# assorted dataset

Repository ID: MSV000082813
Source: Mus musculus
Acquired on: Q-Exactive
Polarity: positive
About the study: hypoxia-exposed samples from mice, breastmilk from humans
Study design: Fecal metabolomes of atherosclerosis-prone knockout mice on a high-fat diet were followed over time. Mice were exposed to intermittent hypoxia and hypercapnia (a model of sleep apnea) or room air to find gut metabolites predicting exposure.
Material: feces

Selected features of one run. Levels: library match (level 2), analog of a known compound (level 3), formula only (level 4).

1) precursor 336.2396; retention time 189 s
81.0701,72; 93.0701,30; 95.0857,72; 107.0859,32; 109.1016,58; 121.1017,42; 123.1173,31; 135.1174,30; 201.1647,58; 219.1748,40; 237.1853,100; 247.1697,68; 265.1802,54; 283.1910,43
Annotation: Ion C16H34NO6+, likely [M+NH4]+ of C16H30O6; structure open. Likely class: Fatty Acyls.
Assigned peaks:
283.1910: C16H27O4+ loss of 2 H2O + NH3
265.1802: C16H25O3+ loss of H9NO3
247.1697: C16H23O2+ loss of H11NO4
237.1853: C15H25O2+ loss of CH9NO4
219.1748: C15H23O+
201.1647: C15H21+
123.1173: C9H15+
109.1016: C8H13+
107.0859: C8H11+
95.0857: C7H11+
93.0701: C7H9+
81.0701: C6H9+
Candidates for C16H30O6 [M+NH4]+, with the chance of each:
7,8-dihydroxyhexadecanedioic acid, O=C(O)CCCCCCCC(O)C(O)CCCCCC(=O)O, p=0.14
none of these, p=0.86

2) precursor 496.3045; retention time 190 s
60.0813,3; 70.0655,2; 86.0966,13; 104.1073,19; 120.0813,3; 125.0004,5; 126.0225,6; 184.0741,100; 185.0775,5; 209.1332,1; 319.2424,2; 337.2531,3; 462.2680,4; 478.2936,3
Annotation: Ion C23H47NO8P+, likely [M+H]+ of C23H46NO8P; structure open. Likely class: Glycerophospholipids.
Assigned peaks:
184.0741: C5H15NO4P+
125.0004: C2H6O4P+
104.1073: C5H14NO+
86.0966: C5H12N+

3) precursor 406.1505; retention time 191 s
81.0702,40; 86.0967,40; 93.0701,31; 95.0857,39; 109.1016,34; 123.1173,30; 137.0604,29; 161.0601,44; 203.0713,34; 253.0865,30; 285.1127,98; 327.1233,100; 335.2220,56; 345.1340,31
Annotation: Ion formula C20H24NO8+; adduct and structure open.
Assigned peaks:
345.1340: C19H21O6+ loss of CH3NO2
327.1233: C19H19O5+ loss of CH5NO3
285.1127: C17H17O4+
253.0865: C16H13O3+
203.0713: C12H11O3+
161.0601: C10H9O2+
137.0604: C8H9O2+
123.1173: C9H15+
109.1016: C8H13+
95.0857: C7H11+
93.0701: C7H9+
81.0702: C6H9+

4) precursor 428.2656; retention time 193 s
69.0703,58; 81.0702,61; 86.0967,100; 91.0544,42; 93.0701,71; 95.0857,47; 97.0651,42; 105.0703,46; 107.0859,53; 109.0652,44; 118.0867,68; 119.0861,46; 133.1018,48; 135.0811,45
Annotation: Ion formula C22H38NO7+; adduct and structure open.
Assigned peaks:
135.0811: C9H11O+
133.1018: C10H13+
119.0861: C9H11+
109.0652: C7H9O+
107.0859: C8H11+
105.0703: C8H9+
97.0651: C6H9O+
95.0857: C7H11+
93.0701: C7H9+
91.0544: C7H7+
81.0702: C6H9+
69.0703: C5H9+

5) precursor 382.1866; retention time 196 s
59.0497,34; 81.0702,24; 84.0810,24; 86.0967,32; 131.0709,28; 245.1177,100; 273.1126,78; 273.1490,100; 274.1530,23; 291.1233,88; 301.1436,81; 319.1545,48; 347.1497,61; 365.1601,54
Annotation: Ion formula C19H28NO7+; adduct and structure open.
Assigned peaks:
365.1601: C19H25O7+ loss of NH3
347.1497: C19H23O6+ loss of H2O + NH3
319.1545: C18H23O5+ loss of CH5NO2
301.1436: C18H21O4+ loss of CH7NO3
291.1233: C16H19O5+ loss of C3H9NO2
273.1490: C17H21O3+
273.1126: C16H17O4+
245.1177: C15H17O3+
131.0709: C6H11O3+
81.0702: C6H9+
59.0497: C3H7O+

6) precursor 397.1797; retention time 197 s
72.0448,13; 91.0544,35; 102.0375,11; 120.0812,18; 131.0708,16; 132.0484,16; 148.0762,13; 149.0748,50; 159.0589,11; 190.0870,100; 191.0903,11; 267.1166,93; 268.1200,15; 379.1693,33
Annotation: Ion C19H29N2O5S+, likely [M+H]+ of C19H28N2O5S; structure open.
Assigned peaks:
379.1693: C19H27N2O4S+ loss of H2O
267.1166: C13H19N2O2S+
190.0870: C11H12NO2+
159.0589: C6H11N2OS+
149.0748: C5H13N2OS+
148.0762: C9H10NO+
132.0484: C5H10NOS+
131.0708: C6H11O3+
120.0812: C8H10N+
102.0375: C4H8NS+
91.0544: C7H7+
72.0448: C3H6NO+
Candidates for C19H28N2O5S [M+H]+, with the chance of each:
CC(C)(CO)C(O)C(=O)NCCC(=O)NCCSC(=O)Cc1ccccc1 (in silico), p=0.21
none of these, p=0.79

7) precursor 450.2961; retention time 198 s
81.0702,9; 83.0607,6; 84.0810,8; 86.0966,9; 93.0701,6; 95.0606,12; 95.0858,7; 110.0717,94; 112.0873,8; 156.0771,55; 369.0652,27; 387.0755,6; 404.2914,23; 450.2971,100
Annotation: Tentative composition C24H40N3O5+.
Assigned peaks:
450.2971: precursor
404.2914: C23H38N3O3+ loss of CH2O2
156.0771: C6H10N3O2+
112.0873: C5H10N3+
110.0717: C5H8N3+
95.0858: C7H11+
95.0606: C5H7N2+
93.0701: C7H9+
86.0966: C5H12N+
84.0810: C5H10N+
83.0607: C4H7N2+
81.0702: C6H9+

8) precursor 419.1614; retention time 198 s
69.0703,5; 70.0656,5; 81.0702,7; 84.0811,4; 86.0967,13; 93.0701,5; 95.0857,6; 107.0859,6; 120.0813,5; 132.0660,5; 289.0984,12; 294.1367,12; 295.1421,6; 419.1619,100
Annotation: Ion C19H28N2NaO5S+, likely [M+Na]+ of C19H28N2O5S; structure open. This ion alone may not settle the call.
Assigned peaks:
419.1619: precursor
289.0984: C13H18N2NaO2S+
132.0660: C5H10NO3+
120.0813: C8H10N+
107.0859: C8H11+
95.0857: C7H11+
93.0701: C7H9+
86.0967: C5H12N+
84.0811: C5H10N+
81.0702: C6H9+
70.0656: C4H8N+
69.0703: C5H9+

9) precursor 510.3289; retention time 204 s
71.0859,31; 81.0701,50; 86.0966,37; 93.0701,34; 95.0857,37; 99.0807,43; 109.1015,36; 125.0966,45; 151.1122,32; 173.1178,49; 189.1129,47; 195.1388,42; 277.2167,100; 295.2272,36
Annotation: Ion formula C24H48NO10+; adduct and structure open.
Assigned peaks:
277.2167: C18H29O2+
195.1388: C12H19O2+
189.1129: C9H17O4+
173.1178: C9H17O3+
151.1122: C10H15O+
125.0966: C8H13O+
109.1015: C8H13+
99.0807: C6H11O+
95.0857: C7H11+
93.0701: C7H9+
81.0701: C6H9+
71.0859: C5H11+

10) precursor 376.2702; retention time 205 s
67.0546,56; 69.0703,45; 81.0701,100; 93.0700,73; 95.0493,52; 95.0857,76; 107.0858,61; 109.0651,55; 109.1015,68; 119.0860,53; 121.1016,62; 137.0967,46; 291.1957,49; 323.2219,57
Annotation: Ion formula C19H38NO6+; adduct and structure open.
Assigned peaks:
323.2219: C19H31O4+ loss of 2 H2O + NH3
291.1957: C18H27O3+ loss of CH11NO3
137.0967: C9H13O+
119.0860: C9H11+
109.1015: C8H13+
109.0651: C7H9O+
107.0858: C8H11+
95.0857: C7H11+
95.0493: C6H7O+
93.0700: C7H9+
81.0701: C6H9+
69.0703: C5H9+
67.0546: C5H7+

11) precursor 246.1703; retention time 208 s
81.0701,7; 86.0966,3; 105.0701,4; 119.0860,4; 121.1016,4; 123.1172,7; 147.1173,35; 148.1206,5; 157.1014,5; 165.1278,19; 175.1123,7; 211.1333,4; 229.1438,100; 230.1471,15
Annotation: Ion formula C12H24NO4+; adduct and structure open. Likely class: Fatty Acyls.
Assigned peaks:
229.1438: C12H21O4+ loss of NH3
211.1333: C12H19O3+ loss of H2O + NH3
175.1123: C12H15O+ loss of H9NO3
165.1278: C11H17O+ loss of CH7NO3
157.1014: C12H13+ loss of H11NO4
147.1173: C11H15+ loss of CH9NO4
123.1172: C9H15+
119.0860: C9H11+
105.0701: C8H9+
81.0701: C6H9+

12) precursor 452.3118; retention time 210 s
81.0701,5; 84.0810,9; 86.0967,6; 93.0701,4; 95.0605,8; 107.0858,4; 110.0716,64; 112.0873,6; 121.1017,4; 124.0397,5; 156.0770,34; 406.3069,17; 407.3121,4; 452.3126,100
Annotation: Ion C24H42N3O5+, likely [M+H]+ of C24H41N3O5; structure open. Likely class: Carboxylic acids and derivatives.
Assigned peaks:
452.3126: precursor
406.3069: C23H40N3O3+ loss of CH2O2
156.0770: C6H10N3O2+
124.0397: C6H6NO2+
112.0873: C5H10N3+
110.0716: C5H8N3+
107.0858: C8H11+
95.0605: C5H7N2+
93.0701: C7H9+
86.0967: C5H12N+
84.0810: C5H10N+
81.0701: C6H9+
Candidates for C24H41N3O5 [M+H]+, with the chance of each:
O=C(O)CCCCCCCCCCCCCCCCC(=O)NC(Cc1cnc[nH]1)C(=O)O (in silico), p=0.12
O=C(CCCCCCCC1OC1CCCCCCCCO)NC(Cc1cnc[nH]1)C(=O)O (in silico), p=0.04
none of these, p=0.84

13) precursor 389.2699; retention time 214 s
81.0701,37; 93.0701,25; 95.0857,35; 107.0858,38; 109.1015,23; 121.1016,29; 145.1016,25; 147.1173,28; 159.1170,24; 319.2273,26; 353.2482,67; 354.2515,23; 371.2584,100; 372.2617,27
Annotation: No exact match. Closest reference: Alfaxalone, CC(=O)C1CCC2C3CCC4CC(O)CCC4(C)C3C(=O)CC12C ([M+H]+ 333.2424), shifted by +56.0262 (+C3H4O). Likely C24H36O4, observed as [M+H]+. The link is tentative.
Assigned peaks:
371.2584: C24H35O3+ loss of H2O
353.2482: C24H33O2+ loss of 2 H2O
159.1170: C12H15+
147.1173: C11H15+
145.1016: C11H13+
109.1015: C8H13+
107.0858: C8H11+
95.0857: C7H11+
93.0701: C7H9+
81.0701: C6H9+

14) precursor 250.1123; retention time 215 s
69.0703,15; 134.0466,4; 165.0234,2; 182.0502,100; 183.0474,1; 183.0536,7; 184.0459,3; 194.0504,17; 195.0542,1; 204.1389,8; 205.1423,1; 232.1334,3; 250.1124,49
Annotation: Ion formula C11H16N5S+; adduct and structure open. Likely class: Imidazopyrimidines.
Assigned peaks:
250.1124: precursor
194.0504: C7H8N5S+ loss of C4H8
182.0502: C6H8N5S+ loss of C5H8
69.0703: C5H9+

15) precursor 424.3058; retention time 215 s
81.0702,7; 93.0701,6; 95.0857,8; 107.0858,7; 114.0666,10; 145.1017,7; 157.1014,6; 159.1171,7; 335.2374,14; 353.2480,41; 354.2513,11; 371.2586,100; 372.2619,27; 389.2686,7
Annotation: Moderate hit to 3-Dehydrocholic acid, C1CC2(C)C(CC1=O)CC(O)C1C2CC(O)C2(C)C(C(C)CCC(=O)O)CCC12; C24H38O5 as [M+NH4]+. The formula is firmer than the structure. Belongs to Lipids and lipid-like molecules / Steroids and steroid derivatives.
Assigned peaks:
371.2586: C24H35O3+ loss of 2 H2O + NH3
353.2480: C24H33O2+ loss of H9NO3
335.2374: C24H31O+ loss of H11NO4
159.1171: C12H15+
157.1014: C12H13+
145.1017: C11H13+
107.0858: C8H11+
95.0857: C7H11+
93.0701: C7H9+
81.0702: C6H9+

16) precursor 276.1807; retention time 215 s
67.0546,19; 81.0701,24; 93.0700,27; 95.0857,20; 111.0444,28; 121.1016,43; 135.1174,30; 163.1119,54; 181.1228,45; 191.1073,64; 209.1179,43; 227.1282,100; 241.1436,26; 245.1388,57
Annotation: Ion formula C13H26NO5+; adduct and structure open.
Assigned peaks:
245.1388: C12H21O5+ loss of CH5N
241.1436: C13H21O4+ loss of H2O + NH3
227.1282: C12H19O4+ loss of CH7NO
209.1179: C12H17O3+ loss of CH9NO2
191.1073: C12H15O2+ loss of CH11NO3
181.1228: C11H17O2+ loss of C2H9NO3
163.1119: C11H15O+
111.0444: C6H7O2+
95.0857: C7H11+
93.0700: C7H9+
81.0701: C6H9+
67.0546: C5H7+

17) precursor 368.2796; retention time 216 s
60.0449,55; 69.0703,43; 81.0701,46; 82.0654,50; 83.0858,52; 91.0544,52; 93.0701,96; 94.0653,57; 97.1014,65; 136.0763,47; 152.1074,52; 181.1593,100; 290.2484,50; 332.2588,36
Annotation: Ion formula C21H38NO4+; adduct and structure open.
Assigned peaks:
332.2588: C21H34NO2+ loss of 2 H2O
290.2484: C19H32NO+ loss of C2H6O3
181.1593: C12H21O+
152.1074: C9H14NO+
136.0763: C8H10NO+
97.1014: C7H13+
94.0653: C6H8N+
93.0701: C7H9+
91.0544: C7H7+
83.0858: C6H11+
82.0654: C5H8N+
81.0701: C6H9+
69.0703: C5H9+
60.0449: C2H6NO+

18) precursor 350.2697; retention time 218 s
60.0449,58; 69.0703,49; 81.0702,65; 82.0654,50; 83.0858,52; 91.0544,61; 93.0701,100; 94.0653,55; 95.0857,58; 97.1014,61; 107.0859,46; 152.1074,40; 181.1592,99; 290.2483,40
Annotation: Ion formula C21H36NO3+; adduct and structure open.
Assigned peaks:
290.2483: C19H32NO+ loss of C2H4O2
181.1592: C12H21O+
152.1074: C9H14NO+
107.0859: C8H11+
97.1014: C7H13+
95.0857: C7H11+
94.0653: C6H8N+
93.0701: C7H9+
91.0544: C7H7+
83.0858: C6H11+
82.0654: C5H8N+
81.0702: C6H9+
69.0703: C5H9+
60.0449: C2H6NO+

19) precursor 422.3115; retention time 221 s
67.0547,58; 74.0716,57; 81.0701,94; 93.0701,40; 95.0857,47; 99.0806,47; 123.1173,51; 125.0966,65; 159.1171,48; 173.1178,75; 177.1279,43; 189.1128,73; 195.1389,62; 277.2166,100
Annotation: Ion formula C21H44NO7+; adduct and structure open. Likely class: Fatty Acyls.
Assigned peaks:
277.2166: C18H29O2+
195.1389: C12H19O2+
189.1128: C9H17O4+
177.1279: C12H17O+
173.1178: C9H17O3+
159.1171: C12H15+
125.0966: C8H13O+
123.1173: C9H15+
99.0806: C6H11O+
95.0857: C7H11+
93.0701: C7H9+
81.0701: C6H9+
67.0547: C5H7+

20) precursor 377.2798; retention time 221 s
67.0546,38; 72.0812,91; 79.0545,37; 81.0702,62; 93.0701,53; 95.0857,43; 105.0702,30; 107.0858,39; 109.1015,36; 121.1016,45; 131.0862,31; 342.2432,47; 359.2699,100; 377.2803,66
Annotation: Ion C22H37N2O3+, likely [M+H]+ of C22H36N2O3; structure open.
Assigned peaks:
377.2803: precursor
359.2699: C22H35N2O2+ loss of H2O
342.2432: C22H32NO2+ loss of H2O + NH3
131.0862: C10H11+
109.1015: C8H13+
107.0858: C8H11+
105.0702: C8H9+
95.0857: C7H11+
93.0701: C7H9+
81.0702: C6H9+
79.0545: C6H7+
72.0812: C4H10N+
67.0546: C5H7+

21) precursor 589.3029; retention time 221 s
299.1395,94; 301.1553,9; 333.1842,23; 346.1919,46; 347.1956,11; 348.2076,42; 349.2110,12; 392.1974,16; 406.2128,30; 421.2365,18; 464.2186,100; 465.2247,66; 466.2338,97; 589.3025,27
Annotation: Ion C33H41N4O6+, likely [M+H]+ of C33H40N4O6; structure open. Likely class: Tetrapyrroles and derivatives.
Assigned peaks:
589.3025: precursor
466.2338: C26H32N3O5+
464.2186: C26H30N3O5+
421.2365: C25H31N3O3+•
406.2128: C24H28N3O3+
392.1974: C23H26N3O3+
348.2076: C22H26N3O+
346.1919: C22H24N3O+
333.1842: C21H23N3O+•
301.1553: C17H21N2O3+
299.1395: C17H19N2O3+

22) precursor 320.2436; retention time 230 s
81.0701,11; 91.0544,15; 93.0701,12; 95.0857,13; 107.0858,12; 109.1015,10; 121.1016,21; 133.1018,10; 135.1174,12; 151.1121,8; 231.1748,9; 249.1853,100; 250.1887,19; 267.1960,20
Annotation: Ion C16H34NO5+, likely [M+NH4]+ of C16H30O5; structure open.
Assigned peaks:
267.1960: C16H27O3+ loss of 2 H2O + NH3
249.1853: C16H25O2+ loss of H9NO3
231.1748: C16H23O+ loss of H11NO4
151.1121: C10H15O+
133.1018: C10H13+
109.1015: C8H13+
107.0858: C8H11+
95.0857: C7H11+
93.0701: C7H9+
91.0544: C7H7+
81.0701: C6H9+

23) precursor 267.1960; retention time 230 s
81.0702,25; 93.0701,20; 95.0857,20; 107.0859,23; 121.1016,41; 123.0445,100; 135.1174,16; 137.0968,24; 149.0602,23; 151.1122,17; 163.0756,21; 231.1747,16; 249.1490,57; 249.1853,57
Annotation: Ion formula C16H27O3+; adduct and structure open. Possibly an in-source product of 22.
Assigned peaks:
249.1853: C16H25O2+ loss of H2O
231.1747: C16H23O+ loss of 2 H2O
151.1122: C10H15O+
137.0968: C9H13O+
123.0445: C7H7O2+
107.0859: C8H11+
95.0857: C7H11+
93.0701: C7H9+
81.0702: C6H9+

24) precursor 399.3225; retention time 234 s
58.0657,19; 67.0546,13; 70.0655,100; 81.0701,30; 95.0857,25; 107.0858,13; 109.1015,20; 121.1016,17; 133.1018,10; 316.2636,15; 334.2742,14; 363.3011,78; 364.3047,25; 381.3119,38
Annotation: Ion C22H43N2O4+, likely [M+H]+ of C22H42N2O4; structure open.
Assigned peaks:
381.3119: C22H41N2O3+ loss of H2O
363.3011: C22H39N2O2+ loss of 2 H2O
334.2742: C21H36NO2+ loss of CH7NO2
316.2636: C21H34NO+ loss of CH9NO3
133.1018: C10H13+
109.1015: C8H13+
107.0858: C8H11+
95.0857: C7H11+
81.0701: C6H9+
70.0655: C4H8N+
67.0546: C5H7+
58.0657: C3H8N+

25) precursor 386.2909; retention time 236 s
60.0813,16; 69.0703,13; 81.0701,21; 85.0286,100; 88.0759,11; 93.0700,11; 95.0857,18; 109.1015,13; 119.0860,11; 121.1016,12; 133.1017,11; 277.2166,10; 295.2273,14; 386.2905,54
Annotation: acylcarnitine; CAR 14:1;O; C21H39NO5; [M+H]+.
Assigned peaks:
386.2905: precursor
295.2273: C18H31O3+ loss of C3H9NO2
277.2166: C18H29O2+
133.1017: C10H13+
119.0860: C9H11+
109.1015: C8H13+
95.0857: C7H11+
93.0700: C7H9+
88.0759: C4H10NO+
85.0286: C4H5O2+
81.0701: C6H9+
69.0703: C5H9+
60.0813: C3H10N+

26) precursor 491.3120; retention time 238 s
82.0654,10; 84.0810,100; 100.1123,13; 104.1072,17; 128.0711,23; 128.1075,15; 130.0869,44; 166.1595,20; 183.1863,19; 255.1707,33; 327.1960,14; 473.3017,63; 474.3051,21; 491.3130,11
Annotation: Tentative composition C27H43N2O6+.
Assigned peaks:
491.3130: precursor
473.3017: C27H41N2O5+ loss of H2O
327.1960: C21H27O3+
255.1707: C13H23N2O3+
183.1863: C11H23N2+
166.1595: C11H20N+
130.0869: C6H12NO2+
128.1075: C7H14NO+
128.0711: C6H10NO2+
104.1072: C5H14NO+
100.1123: C6H14N+
84.0810: C5H10N+
82.0654: C5H8N+

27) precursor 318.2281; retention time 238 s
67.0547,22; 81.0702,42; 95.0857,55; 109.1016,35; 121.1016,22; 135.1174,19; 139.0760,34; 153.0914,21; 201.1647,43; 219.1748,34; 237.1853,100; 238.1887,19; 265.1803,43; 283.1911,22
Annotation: Ion C16H32NO5+, likely [M+NH4]+ of C16H28O5; structure open.
Assigned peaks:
283.1911: C16H27O4+ loss of H2O + NH3
265.1803: C16H25O3+ loss of 2 H2O + NH3
237.1853: C15H25O2+ loss of CH7NO3
219.1748: C15H23O+ loss of CH9NO4
201.1647: C15H21+
153.0914: C9H13O2+
139.0760: C8H11O2+
109.1016: C8H13+
95.0857: C7H11+
81.0702: C6H9+
67.0547: C5H7+

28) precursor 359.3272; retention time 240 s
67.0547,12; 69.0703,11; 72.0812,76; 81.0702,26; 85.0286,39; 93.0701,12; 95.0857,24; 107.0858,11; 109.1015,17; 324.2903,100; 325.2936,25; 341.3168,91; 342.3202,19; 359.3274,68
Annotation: Tentative composition C20H43N2O3+.
Assigned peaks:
359.3274: precursor
341.3168: C20H41N2O2+ loss of H2O
324.2903: C20H38NO2+ loss of H2O + NH3
109.1015: C8H13+
107.0858: C8H11+
95.0857: C7H11+
93.0701: C7H9+
85.0286: C4H5O2+
81.0702: C6H9+
72.0812: C4H10N+
69.0703: C5H9+
67.0547: C5H7+
Candidates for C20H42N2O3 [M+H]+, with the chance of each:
NCCCCNC(=O)CCCCCCCCC(O)CCCCCCO (in silico), p=0.06
NCCCCNC(=O)CCCCCCCC(O)CCCCCCCO (in silico), p=0.05
none of these, p=0.89

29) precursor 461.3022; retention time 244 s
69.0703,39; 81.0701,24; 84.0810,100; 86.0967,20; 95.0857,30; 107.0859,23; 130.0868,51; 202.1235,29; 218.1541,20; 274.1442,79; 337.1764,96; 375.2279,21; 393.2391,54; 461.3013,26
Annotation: Ion formula C26H41N2O5+; adduct and structure open.
Assigned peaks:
461.3013: precursor
393.2391: C21H33N2O5+ loss of C5H8
375.2279: C21H31N2O4+ loss of C5H10O
337.1764: C17H25N2O5+
274.1442: C16H20NO3+
218.1541: C14H20NO+
202.1235: C13H16NO+
130.0868: C6H12NO2+
107.0859: C8H11+
95.0857: C7H11+
86.0967: C5H12N+
84.0810: C5H10N+
81.0701: C6H9+
69.0703: C5H9+

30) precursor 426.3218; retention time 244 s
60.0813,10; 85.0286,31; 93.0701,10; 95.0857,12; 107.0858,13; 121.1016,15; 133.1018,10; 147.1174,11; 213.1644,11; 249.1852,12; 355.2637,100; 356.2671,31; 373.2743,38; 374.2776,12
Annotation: Ion formula C24H44NO5+; adduct and structure open. Likely class: Steroids and steroid derivatives.
Assigned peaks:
373.2743: C24H37O3+ loss of 2 H2O + NH3
355.2637: C24H35O2+ loss of H9NO3
249.1852: C16H25O2+
213.1644: C16H21+
147.1174: C11H15+
133.1018: C10H13+
107.0858: C8H11+
95.0857: C7H11+
93.0701: C7H9+
85.0286: C4H5O2+

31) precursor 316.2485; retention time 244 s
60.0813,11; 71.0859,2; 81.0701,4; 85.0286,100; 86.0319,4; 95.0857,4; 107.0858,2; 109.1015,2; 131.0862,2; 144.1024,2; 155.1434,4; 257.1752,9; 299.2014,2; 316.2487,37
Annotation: C17H33NO4, seen as [M+H]+: CAR 10:0. Class: acylcarnitine.
Assigned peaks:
316.2487: precursor
257.1752: C14H25O4+ loss of C3H9N
155.1434: C10H19O+
144.1024: C7H14NO2+
95.0857: C7H11+
85.0286: C4H5O2+
81.0701: C6H9+
71.0859: C5H11+
60.0813: C3H10N+

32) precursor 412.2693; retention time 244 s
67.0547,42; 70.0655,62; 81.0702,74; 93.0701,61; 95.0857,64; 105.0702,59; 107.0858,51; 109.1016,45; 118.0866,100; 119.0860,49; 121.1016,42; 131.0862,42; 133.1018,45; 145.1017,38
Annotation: Ion formula C22H38NO6+; adduct and structure open.
Assigned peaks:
145.1017: C11H13+
133.1018: C10H13+
131.0862: C10H11+
119.0860: C9H11+
118.0866: C5H12NO2+
109.1016: C8H13+
107.0858: C8H11+
105.0702: C8H9+
95.0857: C7H11+
93.0701: C7H9+
81.0702: C6H9+
70.0655: C4H8N+
67.0547: C5H7+

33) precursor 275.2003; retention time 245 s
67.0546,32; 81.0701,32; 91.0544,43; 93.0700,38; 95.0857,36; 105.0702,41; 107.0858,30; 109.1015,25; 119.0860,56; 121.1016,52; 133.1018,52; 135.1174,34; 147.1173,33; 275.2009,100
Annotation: Ion formula C18H27O2+; adduct and structure open. Likely class: Fatty Acyls.
Assigned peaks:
275.2009: precursor
147.1173: C11H15+
133.1018: C10H13+
119.0860: C9H11+
109.1015: C8H13+
107.0858: C8H11+
105.0702: C8H9+
95.0857: C7H11+
93.0700: C7H9+
91.0544: C7H7+
81.0701: C6H9+
67.0546: C5H7+
